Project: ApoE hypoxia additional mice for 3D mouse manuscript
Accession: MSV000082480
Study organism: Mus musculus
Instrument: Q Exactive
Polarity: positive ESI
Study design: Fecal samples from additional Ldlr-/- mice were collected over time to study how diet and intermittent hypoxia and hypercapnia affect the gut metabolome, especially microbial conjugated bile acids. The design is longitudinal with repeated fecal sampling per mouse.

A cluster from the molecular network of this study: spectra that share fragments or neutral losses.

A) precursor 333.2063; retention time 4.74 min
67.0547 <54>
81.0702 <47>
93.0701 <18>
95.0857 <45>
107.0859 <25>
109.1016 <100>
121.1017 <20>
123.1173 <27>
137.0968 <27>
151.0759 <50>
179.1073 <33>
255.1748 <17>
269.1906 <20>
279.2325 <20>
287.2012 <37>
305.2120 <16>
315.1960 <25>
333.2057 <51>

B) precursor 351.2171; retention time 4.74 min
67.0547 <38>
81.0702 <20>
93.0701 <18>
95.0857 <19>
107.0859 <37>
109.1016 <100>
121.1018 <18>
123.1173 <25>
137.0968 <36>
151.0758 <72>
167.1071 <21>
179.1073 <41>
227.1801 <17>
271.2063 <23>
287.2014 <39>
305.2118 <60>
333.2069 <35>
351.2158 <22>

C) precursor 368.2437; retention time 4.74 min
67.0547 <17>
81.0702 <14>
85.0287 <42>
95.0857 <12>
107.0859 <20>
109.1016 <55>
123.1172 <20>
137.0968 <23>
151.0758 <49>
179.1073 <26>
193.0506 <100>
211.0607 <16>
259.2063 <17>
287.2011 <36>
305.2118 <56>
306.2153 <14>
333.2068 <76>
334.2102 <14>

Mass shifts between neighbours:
C = B +H3N (17.0266)
B = A +H2O (18.0108)

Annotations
C: [M+H]+ of CAR 13:3;O, C20H33NO5 (rule-based lipid annotation).
B: The ion is C20H31O5+.
A: The ion is C20H29O4+. May be an in-source fragment of B.
